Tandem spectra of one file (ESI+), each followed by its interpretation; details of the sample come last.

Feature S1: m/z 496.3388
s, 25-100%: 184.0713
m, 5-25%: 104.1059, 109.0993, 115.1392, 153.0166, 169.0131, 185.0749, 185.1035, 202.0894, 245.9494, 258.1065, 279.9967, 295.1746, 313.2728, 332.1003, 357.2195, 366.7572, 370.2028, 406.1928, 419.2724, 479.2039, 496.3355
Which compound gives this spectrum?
LPC 16:0, C24H50NO7P, [M+H]+; lysophosphatidylcholine by its class-specific fragments. Elutes at 137 s.
Peak assignments: 104.1059 = C5H14NO+ | 153.0166 = C7H5O4+ | 184.0713 = C5H15NO4P+ | 313.2728 = C19H37O3+ | 496.3355 = precursor

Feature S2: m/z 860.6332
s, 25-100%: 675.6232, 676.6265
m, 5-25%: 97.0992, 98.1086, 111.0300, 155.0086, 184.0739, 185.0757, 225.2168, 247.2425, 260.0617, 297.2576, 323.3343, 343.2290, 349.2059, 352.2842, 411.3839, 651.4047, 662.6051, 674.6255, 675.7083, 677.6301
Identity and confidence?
[M+H]+ of PS 41:1, C47H90NO10P (rule-based lipid annotation). Sum composition; the individual chains are not resolved. Elutes at 169 s.
Peak assignments: 155.0086 = C3H8O5P+ | 247.2425 = C18H31+ | 297.2576 = C22H33+ | 352.2842 = C21H38NO3+ | 411.3839 = C26H51O3+ | 662.6051 = C42H80NO4+ | 674.6255 = C40H84NO6+

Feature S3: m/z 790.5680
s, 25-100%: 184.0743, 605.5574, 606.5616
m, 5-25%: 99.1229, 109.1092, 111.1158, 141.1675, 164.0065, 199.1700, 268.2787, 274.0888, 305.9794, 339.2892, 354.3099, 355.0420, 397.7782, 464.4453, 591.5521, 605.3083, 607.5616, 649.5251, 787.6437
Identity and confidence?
[M+H]+ of PC O-38:7, C46H80NO7P (rule-based lipid annotation). Elutes at 178 s.
Peak assignments: 111.1158 = C8H15+ | 199.1700 = C12H23O2+ | 339.2892 = C21H39O3+ | 464.4453 = C30H58NO2+ | 591.5521 = C42H71O+ | 607.5616 = C39H75O4+

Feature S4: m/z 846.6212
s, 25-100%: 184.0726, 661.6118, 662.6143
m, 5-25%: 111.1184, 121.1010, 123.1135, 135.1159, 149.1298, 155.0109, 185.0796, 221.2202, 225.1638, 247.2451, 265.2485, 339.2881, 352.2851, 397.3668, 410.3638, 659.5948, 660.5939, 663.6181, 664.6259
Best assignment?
Fragments are those of a phosphatidylserine. Mass fits PS 40:1, C46H88NO10P, as [M+H]+. Elutes at 186 s.
Peak assignments: 121.1010 = C9H13+ | 135.1159 = C10H15+ | 185.0796 = C9H13O4+ | 225.1638 = C17H21+ | 339.2881 = C21H39O3+ | 352.2851 = C21H38NO3+ | 397.3668 = C25H49O3+ | 410.3638 = C25H48NO3+ | 659.5948 = C43H79O4+ | 660.5939 = C42H78NO4+ | 661.6118 = C43H81O4+ | 662.6143 = C39H85NO4P+

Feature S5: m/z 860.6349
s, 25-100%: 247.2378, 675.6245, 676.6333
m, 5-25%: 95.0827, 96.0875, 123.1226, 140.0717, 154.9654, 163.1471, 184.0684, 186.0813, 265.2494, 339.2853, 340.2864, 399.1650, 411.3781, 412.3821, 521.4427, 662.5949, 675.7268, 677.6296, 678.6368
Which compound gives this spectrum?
Fragments are those of a phosphatidylserine. Mass fits PS 41:1, C47H90NO10P, as [M+H]+. Elutes at 207 s.
Peak assignments: 163.1471 = C12H19+ | 340.2864 = C20H38NO3+ | 675.6245 = C44H83O4+ | 676.6333 = C40H87NO4P+

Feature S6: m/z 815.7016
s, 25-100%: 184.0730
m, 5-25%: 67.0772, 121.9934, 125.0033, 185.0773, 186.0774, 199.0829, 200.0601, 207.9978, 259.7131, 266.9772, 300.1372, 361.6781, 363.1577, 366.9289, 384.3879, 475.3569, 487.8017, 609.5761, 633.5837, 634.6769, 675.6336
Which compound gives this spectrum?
SM 42:1;O2, C47H95N2O6P, [M+H]+; sphingomyelin by its class-specific fragments. Elutes at 207 s.
Peak assignments: 184.0730 = C5H15NO4P+ | 199.0829 = C5H16N2O4P+ | 475.3569 = C26H52O5P+ | 675.6336 = C43H83N2O3+

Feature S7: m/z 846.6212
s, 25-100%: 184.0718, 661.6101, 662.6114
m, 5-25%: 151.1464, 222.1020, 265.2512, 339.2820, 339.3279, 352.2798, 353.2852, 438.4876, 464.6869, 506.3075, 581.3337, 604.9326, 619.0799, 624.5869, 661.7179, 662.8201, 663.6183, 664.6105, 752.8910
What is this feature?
Fragments are those of a phosphatidylserine. Mass fits PS 40:1, C46H88NO10P, as [M+H]+. Elutes at 218 s.
Peak assignments: 151.1464 = C11H19+ | 265.2512 = C18H33O+ | 506.3075 = C21H49NO10P+ | 661.6101 = C43H81O4+

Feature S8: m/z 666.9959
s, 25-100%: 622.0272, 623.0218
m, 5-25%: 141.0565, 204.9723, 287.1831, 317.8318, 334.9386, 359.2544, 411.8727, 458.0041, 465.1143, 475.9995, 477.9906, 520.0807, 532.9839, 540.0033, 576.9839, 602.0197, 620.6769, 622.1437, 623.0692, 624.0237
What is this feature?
No confident match or formula. Elutes at 310 s.

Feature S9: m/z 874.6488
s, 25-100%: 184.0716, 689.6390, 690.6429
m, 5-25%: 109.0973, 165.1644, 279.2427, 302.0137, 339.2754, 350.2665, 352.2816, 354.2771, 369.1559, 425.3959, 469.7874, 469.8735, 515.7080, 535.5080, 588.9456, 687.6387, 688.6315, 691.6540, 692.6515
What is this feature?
Fragments are those of a phosphatidylserine. Mass fits PS 42:1, C48H92NO10P, as [M+H]+. Elutes at 925 s.
Peak assignments: 165.1644 = C12H21+ | 350.2665 = C21H36NO3+ | 352.2816 = C21H38NO3+ | 425.3959 = C27H53O3+ | 535.5080 = C35H67O3+ | 687.6387 = C42H88O4P+ | 688.6315 = C41H87NO4P+ | 692.6515 = C44H86NO4+

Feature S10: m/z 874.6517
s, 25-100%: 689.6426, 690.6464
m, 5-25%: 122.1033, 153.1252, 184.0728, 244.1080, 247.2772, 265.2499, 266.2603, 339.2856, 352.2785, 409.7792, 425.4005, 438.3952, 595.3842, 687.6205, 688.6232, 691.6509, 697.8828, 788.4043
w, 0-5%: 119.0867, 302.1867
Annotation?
phosphatidylserine; PS 42:1; C48H92NO10P; [M+H]+. Elutes at 1119 s.
Peak assignments: 244.1080 = C11H19NO3P+ | 265.2499 = C18H33O+ | 302.1867 = C15H29NO3P+ | 339.2856 = C21H39O3+ | 438.3952 = C27H52NO3+ | 688.6232 = C44H82NO4+ | 689.6426 = C45H85O4+ | 690.6464 = C41H89NO4P+

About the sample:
Instrument: maXis
Run details: method: organic extract, maXis; run type: blank
Dataset: Human dataset
